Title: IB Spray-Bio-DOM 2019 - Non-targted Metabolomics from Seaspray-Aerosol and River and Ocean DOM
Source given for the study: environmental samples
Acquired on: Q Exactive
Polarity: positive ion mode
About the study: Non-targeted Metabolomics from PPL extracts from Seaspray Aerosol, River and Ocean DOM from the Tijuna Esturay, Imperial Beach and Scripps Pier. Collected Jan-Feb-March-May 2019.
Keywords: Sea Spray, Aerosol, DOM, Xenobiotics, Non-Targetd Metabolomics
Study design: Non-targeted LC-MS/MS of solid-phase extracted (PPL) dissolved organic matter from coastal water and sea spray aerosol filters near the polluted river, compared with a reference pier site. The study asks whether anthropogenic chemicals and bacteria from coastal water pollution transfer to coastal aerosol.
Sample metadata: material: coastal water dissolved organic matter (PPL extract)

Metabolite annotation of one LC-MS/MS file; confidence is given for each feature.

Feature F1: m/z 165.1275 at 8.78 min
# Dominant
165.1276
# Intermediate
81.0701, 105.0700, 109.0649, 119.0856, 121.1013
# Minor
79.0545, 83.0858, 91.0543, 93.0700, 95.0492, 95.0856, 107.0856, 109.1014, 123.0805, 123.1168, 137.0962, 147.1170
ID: Ion formula C11H17O+; adduct and structure open.
Assigned peaks: m/z 79.0545 C6H7+ (C5H10O lost) | m/z 81.0701 C6H9+ (C5H8O lost) | m/z 83.0858 C6H11+ (C5H6O lost) | m/z 91.0543 C7H7+ (C4H10O lost) | m/z 93.0700 C7H9+ (C4H8O lost) | m/z 95.0492 C6H7O+ (C5H10 lost) | m/z 95.0856 C7H11+ (C4H6O lost) | m/z 105.0700 C8H9+ (C3H8O lost) | m/z 107.0856 C8H11+ (C3H6O lost) | m/z 109.0649 C7H9O+ (C4H8 lost) | m/z 109.1014 C8H13+ (C3H4O lost) | m/z 119.0856 C9H11+ (C2H6O lost) | m/z 121.1013 C9H13+ (C2H4O lost) | m/z 123.0805 C8H11O+ (C3H6 lost) | m/z 123.1168 C9H15+ (C2H2O lost) | m/z 137.0962 C9H13O+ (C2H4 lost) | m/z 147.1170 C11H15+ (H2O lost) | m/z 165.1276 C11H17O+ precursor

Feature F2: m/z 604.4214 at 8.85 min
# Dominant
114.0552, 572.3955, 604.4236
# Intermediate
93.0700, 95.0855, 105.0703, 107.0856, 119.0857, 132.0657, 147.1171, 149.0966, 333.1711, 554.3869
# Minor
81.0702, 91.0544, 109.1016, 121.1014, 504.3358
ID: Ion formula C35H58NO7+; adduct and structure open.
Assigned peaks: m/z 81.0702 C6H9+ | m/z 91.0544 C7H7+ | m/z 93.0700 C7H9+ | m/z 95.0855 C7H11+ | m/z 105.0703 C8H9+ | m/z 107.0856 C8H11+ | m/z 109.1016 C8H13+ | m/z 114.0552 C5H8NO2+ | m/z 119.0857 C9H11+ | m/z 121.1014 C9H13+ | m/z 132.0657 C5H10NO3+ | m/z 147.1171 C11H15+ | m/z 149.0966 C10H13O+ | m/z 572.3955 C34H54NO6+ (CH4O lost) | m/z 604.4236 C35H58NO7+ precursor

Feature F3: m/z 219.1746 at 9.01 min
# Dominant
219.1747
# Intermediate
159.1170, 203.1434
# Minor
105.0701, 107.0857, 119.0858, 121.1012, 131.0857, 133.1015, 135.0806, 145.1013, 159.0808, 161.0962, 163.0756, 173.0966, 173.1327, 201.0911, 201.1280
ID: Ion formula C15H23O+; adduct and structure open.
Assigned peaks: m/z 105.0701 C8H9+ | m/z 107.0857 C8H11+ | m/z 119.0858 C9H11+ | m/z 121.1012 C9H13+ (C6H10O lost) | m/z 131.0857 C10H11+ (C5H12O lost) | m/z 133.1015 C10H13+ (C5H10O lost) | m/z 135.0806 C9H11O+ (C6H12 lost) | m/z 145.1013 C11H13+ (C4H10O lost) | m/z 159.1170 C12H15+ (C3H8O lost) | m/z 161.0962 C11H13O+ (C4H10 lost) | m/z 173.1327 C13H17+ (C2H6O lost) | m/z 203.1434 C14H19O+ (CH4 lost) | m/z 219.1747 C15H23O+ precursor

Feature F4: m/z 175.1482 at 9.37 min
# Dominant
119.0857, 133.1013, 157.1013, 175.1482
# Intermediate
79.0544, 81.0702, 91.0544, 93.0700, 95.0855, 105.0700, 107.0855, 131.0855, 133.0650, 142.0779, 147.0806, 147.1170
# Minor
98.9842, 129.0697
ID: Ion formula C13H19+; adduct and structure open.
Assigned peaks: m/z 79.0544 C6H7+ (C7H12 lost) | m/z 81.0702 C6H9+ (C7H10 lost) | m/z 91.0544 C7H7+ (C6H12 lost) | m/z 93.0700 C7H9+ (C6H10 lost) | m/z 95.0855 C7H11+ (C6H8 lost) | m/z 105.0700 C8H9+ (C5H10 lost) | m/z 107.0855 C8H11+ (C5H8 lost) | m/z 119.0857 C9H11+ (C4H8 lost) | m/z 131.0855 C10H11+ (C3H8 lost) | m/z 133.1013 C10H13+ (C3H6 lost) | m/z 147.1170 C11H15+ (C2H4 lost) | m/z 175.1482 C13H19+ precursor

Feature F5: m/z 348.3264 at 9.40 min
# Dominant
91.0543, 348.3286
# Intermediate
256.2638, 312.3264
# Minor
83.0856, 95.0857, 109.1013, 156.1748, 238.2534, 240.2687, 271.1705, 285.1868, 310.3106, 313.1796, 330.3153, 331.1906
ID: No annotation.

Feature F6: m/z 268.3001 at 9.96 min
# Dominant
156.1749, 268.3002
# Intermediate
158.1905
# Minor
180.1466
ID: Ion formula C18H38N+; adduct and structure open.
Assigned peaks: m/z 156.1749 C10H22N+ | m/z 158.1905 C10H24N+ | m/z 268.3002 C18H38N+ precursor

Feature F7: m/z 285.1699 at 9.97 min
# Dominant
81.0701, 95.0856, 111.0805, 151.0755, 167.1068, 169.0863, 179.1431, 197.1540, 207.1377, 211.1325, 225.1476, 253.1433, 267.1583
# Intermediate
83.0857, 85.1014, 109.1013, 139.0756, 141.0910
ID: C15H25O5+; most likely C15H24O5 as [M+H]+. No structure assigned.
Assigned peaks: m/z 81.0701 C6H9+ | m/z 83.0857 C6H11+ | m/z 85.1014 C6H13+ | m/z 95.0856 C7H11+ | m/z 109.1013 C8H13+ | m/z 111.0805 C7H11O+ | m/z 139.0756 C8H11O2+ | m/z 141.0910 C8H13O2+ | m/z 151.0755 C9H11O2+ | m/z 167.1068 C10H15O2+ | m/z 169.0863 C9H13O3+ | m/z 179.1431 C12H19O+ | m/z 197.1540 C12H21O2+ (C3H4O3 lost) | m/z 207.1377 C13H19O2+ (C2H6O3 lost) | m/z 211.1325 C12H19O3+ (C3H6O2 lost) | m/z 253.1433 C14H21O4+ (CH4O lost)

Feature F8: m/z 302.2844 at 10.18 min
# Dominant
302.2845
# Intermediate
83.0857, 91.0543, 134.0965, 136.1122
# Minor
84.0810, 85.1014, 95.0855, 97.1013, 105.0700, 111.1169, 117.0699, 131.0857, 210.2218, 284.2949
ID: Best ion formula, uncertain: C21H36N+.
Assigned peaks: m/z 83.0857 C6H11+ | m/z 91.0543 C7H7+ | m/z 97.1013 C7H13+ | m/z 105.0700 C8H9+ | m/z 111.1169 C8H15+ | m/z 134.0965 C9H12N+ | m/z 136.1122 C9H14N+ | m/z 210.2218 C14H28N+ (C7H8 lost) | m/z 302.2845 C21H36N+ precursor

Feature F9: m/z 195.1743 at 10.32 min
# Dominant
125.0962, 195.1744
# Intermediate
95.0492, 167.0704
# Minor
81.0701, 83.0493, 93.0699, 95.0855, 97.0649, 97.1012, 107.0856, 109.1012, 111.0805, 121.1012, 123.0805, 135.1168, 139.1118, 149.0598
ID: C13H23O+; most likely C13H22O as [M+H]+. No structure assigned.
Assigned peaks: m/z 81.0701 C6H9+ | m/z 83.0493 C5H7O+ | m/z 93.0699 C7H9+ | m/z 95.0492 C6H7O+ | m/z 95.0855 C7H11+ | m/z 97.0649 C6H9O+ (C7H14 lost) | m/z 97.1012 C7H13+ (C6H10O lost) | m/z 107.0856 C8H11+ (C5H12O lost) | m/z 111.0805 C7H11O+ (C6H12 lost) | m/z 121.1012 C9H13+ (C4H10O lost) | m/z 123.0805 C8H11O+ (C5H12 lost) | m/z 125.0962 C8H13O+ (C5H10 lost) | m/z 139.1118 C9H15O+ (C4H8 lost) | m/z 195.1744 C13H23O+ precursor

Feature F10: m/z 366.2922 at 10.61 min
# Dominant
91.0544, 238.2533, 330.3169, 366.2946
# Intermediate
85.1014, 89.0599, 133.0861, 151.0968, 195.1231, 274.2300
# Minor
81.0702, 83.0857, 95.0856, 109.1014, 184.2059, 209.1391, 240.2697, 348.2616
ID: C23H41ClN+; most likely C23H40ClN as [M+H]+. No structure assigned.
Assigned peaks: m/z 85.1014 C6H13+ | m/z 91.0544 C7H7+ | m/z 238.2533 C16H32N+ | m/z 274.2300 C16H33ClN+ (C7H8 lost) | m/z 330.3169 C23H40N+ (HCl lost) | m/z 366.2946 C23H41ClN+ precursor

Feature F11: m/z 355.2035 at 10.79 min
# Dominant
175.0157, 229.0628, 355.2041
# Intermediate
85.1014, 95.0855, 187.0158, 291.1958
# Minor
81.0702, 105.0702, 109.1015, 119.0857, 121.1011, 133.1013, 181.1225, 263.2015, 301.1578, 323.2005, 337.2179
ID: C19H32O4P+; most likely C19H31O4P as [M+H]+. No structure assigned.
Assigned peaks: m/z 81.0702 C6H9+ | m/z 85.1014 C6H13+ | m/z 95.0855 C7H11+ | m/z 109.1015 C8H13+ | m/z 175.0157 C6H8O4P+ | m/z 187.0158 C7H8O4P+ | m/z 229.0628 C10H14O4P+ | m/z 355.2041 C19H32O4P+ precursor

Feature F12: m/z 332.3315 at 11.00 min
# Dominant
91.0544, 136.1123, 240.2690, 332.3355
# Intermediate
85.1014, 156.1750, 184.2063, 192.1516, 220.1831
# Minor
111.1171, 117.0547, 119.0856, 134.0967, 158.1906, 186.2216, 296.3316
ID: Unknown.

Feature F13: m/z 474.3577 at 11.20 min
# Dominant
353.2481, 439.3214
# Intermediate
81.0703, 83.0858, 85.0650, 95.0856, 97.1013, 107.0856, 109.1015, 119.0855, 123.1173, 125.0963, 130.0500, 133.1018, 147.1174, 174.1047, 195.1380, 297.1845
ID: C29H48NO4+; most likely C29H44O4 as [M+NH4]+. No structure assigned.
Assigned peaks: m/z 81.0703 C6H9+ | m/z 83.0858 C6H11+ | m/z 85.0650 C5H9O+ | m/z 95.0856 C7H11+ | m/z 97.1013 C7H13+ | m/z 107.0856 C8H11+ | m/z 109.1015 C8H13+ | m/z 119.0855 C9H11+ | m/z 123.1173 C9H15+ | m/z 125.0963 C8H13O+ | m/z 133.1018 C10H13+ | m/z 147.1174 C11H15+ | m/z 174.1047 C12H14O+• | m/z 195.1380 C12H19O2+ | m/z 439.3214 C29H43O3+ (H2O + NH3 lost)

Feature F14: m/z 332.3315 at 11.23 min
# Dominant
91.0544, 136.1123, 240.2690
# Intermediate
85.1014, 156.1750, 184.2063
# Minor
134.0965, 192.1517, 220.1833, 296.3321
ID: Unassigned.

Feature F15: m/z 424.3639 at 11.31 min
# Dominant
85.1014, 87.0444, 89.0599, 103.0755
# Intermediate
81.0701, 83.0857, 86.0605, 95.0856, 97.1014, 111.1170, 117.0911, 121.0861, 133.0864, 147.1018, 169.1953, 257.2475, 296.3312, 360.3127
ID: C22H50NO6+; most likely C22H46O6 as [M+NH4]+. No structure assigned.
Assigned peaks: m/z 81.0701 C6H9+ | m/z 83.0857 C6H11+ | m/z 85.1014 C6H13+ | m/z 87.0444 C4H7O2+ | m/z 95.0856 C7H11+ | m/z 97.1014 C7H13+ | m/z 103.0755 C5H11O2+ | m/z 111.1170 C8H15+ | m/z 117.0911 C6H13O2+ | m/z 121.0861 C5H13O3+ | m/z 147.1018 C7H15O3+ | m/z 169.1953 C12H25+ | m/z 296.3312 C20H42N+

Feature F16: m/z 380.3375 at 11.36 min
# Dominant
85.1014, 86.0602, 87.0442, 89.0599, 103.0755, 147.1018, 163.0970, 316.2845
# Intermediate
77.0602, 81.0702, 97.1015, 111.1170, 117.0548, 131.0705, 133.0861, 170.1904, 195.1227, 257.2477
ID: Ion formula C20H46NO5+; adduct and structure open. Likely class: Organooxygen compounds.
Assigned peaks: m/z 77.0602 C3H9O2+ | m/z 81.0702 C6H9+ | m/z 85.1014 C6H13+ | m/z 87.0442 C4H7O2+ | m/z 97.1015 C7H13+ | m/z 103.0755 C5H11O2+ | m/z 111.1170 C8H15+ | m/z 117.0548 C5H9O3+ | m/z 131.0705 C6H11O3+ | m/z 147.1018 C7H15O3+ | m/z 163.0970 C7H15O4+ | m/z 170.1904 C11H24N+ | m/z 195.1227 C8H19O5+ | m/z 316.2845 C18H38NO3+ (C2H8O2 lost)

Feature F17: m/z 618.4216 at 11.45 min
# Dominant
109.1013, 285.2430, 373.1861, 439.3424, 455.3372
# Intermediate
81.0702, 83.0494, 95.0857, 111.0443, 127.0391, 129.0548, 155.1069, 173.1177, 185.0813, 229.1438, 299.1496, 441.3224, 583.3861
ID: C32H60NO10+; most likely C32H56O10 as [M+NH4]+. No structure assigned.
Assigned peaks: m/z 81.0702 C6H9+ | m/z 83.0494 C5H7O+ | m/z 95.0857 C7H11+ | m/z 109.1013 C8H13+ | m/z 111.0443 C6H7O2+ | m/z 127.0391 C6H7O3+ | m/z 129.0548 C6H9O3+ | m/z 155.1069 C9H15O2+ | m/z 173.1177 C9H17O3+ | m/z 185.0813 C9H13O4+ | m/z 229.1438 C12H21O4+ | m/z 285.2430 C17H33O3+ | m/z 299.1496 C15H23O6+ | m/z 373.1861 C18H29O8+ | m/z 439.3424 C26H47O5+ | m/z 441.3224 C25H45O6+ | m/z 455.3372 C26H47O6+ | m/z 583.3861 C32H55O9+ (H2O + NH3 lost)

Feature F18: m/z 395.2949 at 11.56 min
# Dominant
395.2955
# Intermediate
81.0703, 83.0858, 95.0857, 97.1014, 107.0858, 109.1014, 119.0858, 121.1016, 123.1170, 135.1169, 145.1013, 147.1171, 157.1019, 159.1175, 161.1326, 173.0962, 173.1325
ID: Ion formula C27H39O2+; adduct and structure open.
Assigned peaks: m/z 81.0703 C6H9+ | m/z 83.0858 C6H11+ | m/z 95.0857 C7H11+ | m/z 97.1014 C7H13+ | m/z 107.0858 C8H11+ | m/z 109.1014 C8H13+ | m/z 119.0858 C9H11+ | m/z 121.1016 C9H13+ | m/z 123.1170 C9H15+ | m/z 135.1169 C10H15+ | m/z 145.1013 C11H13+ | m/z 147.1171 C11H15+ | m/z 157.1019 C12H13+ | m/z 159.1175 C12H15+ | m/z 161.1326 C12H17+ | m/z 173.0962 C12H13O+ | m/z 173.1325 C13H17+ | m/z 395.2955 C27H39O2+ precursor

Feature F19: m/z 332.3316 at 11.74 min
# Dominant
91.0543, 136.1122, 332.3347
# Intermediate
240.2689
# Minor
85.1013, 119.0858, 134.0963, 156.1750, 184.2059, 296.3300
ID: No confident match or formula.

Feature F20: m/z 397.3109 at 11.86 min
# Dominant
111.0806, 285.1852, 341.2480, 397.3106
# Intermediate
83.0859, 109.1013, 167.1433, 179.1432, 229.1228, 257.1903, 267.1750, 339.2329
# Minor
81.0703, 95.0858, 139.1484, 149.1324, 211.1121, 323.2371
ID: Best ion formula, uncertain: C27H41O2+.
Assigned peaks: m/z 81.0703 C6H9+ | m/z 83.0859 C6H11+ | m/z 95.0858 C7H11+ | m/z 109.1013 C8H13+ | m/z 111.0806 C7H11O+ | m/z 139.1484 C10H19+ | m/z 149.1324 C11H17+ | m/z 167.1433 C11H19O+ | m/z 179.1432 C12H19O+ | m/z 211.1121 C15H15O+ | m/z 229.1228 C15H17O2+ | m/z 257.1903 C18H25O+ | m/z 267.1750 C19H23O+ | m/z 285.1852 C19H25O2+ | m/z 323.2371 C23H31O+ (C4H10O lost) | m/z 339.2329 C23H31O2+ (C4H10 lost) | m/z 341.2480 C23H33O2+ (C4H8 lost) | m/z 397.3106 C27H41O2+ precursor

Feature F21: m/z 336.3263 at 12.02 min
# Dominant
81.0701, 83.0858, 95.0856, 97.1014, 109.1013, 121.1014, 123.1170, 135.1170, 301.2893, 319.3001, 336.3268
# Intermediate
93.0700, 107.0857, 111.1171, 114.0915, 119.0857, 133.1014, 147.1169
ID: Ion formula C22H42NO+; adduct and structure open.
Assigned peaks: m/z 81.0701 C6H9+ | m/z 83.0858 C6H11+ | m/z 93.0700 C7H9+ | m/z 95.0856 C7H11+ | m/z 97.1014 C7H13+ | m/z 107.0857 C8H11+ | m/z 109.1013 C8H13+ | m/z 111.1171 C8H15+ | m/z 114.0915 C6H12NO+ | m/z 119.0857 C9H11+ | m/z 121.1014 C9H13+ | m/z 123.1170 C9H15+ | m/z 133.1014 C10H13+ | m/z 135.1170 C10H15+ | m/z 147.1169 C11H15+ | m/z 301.2893 C22H37+ (H2O + NH3 lost) | m/z 319.3001 C22H39O+ (NH3 lost) | m/z 336.3268 C22H42NO+ precursor

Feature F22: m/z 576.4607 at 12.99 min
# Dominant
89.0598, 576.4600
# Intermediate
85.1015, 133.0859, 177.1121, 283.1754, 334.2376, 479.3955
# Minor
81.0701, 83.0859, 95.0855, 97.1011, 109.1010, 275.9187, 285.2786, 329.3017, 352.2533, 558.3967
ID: C33H63NNaO5+; most likely C33H63NO5 as [M+Na]+. No structure assigned. Likely class: Carboxylic acids and derivatives. Another ion of the same compound would help confirm this.
Assigned peaks: m/z 81.0701 C6H9+ | m/z 83.0859 C6H11+ | m/z 85.1015 C6H13+ | m/z 95.0855 C7H11+ | m/z 97.1011 C7H13+ | m/z 109.1010 C8H13+ | m/z 285.2786 C18H37O2+ | m/z 576.4600 C33H63NNaO5+ precursor

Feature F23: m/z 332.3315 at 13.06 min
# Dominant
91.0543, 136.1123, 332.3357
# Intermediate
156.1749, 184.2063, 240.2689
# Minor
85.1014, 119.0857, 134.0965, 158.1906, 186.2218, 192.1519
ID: No annotation.

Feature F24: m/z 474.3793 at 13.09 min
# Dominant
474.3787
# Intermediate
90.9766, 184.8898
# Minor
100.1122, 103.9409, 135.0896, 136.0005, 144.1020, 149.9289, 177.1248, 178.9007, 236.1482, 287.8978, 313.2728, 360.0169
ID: Fragments are those of a lyso-DGTS or lyso-DGTA betaine lipid. Mass fits LDGTS 16:0, C26H51NO6, as [M+H]+.
Assigned peaks: m/z 100.1122 C6H14N+ | m/z 144.1020 C7H14NO2+ | m/z 474.3787 C26H52NO6+ precursor
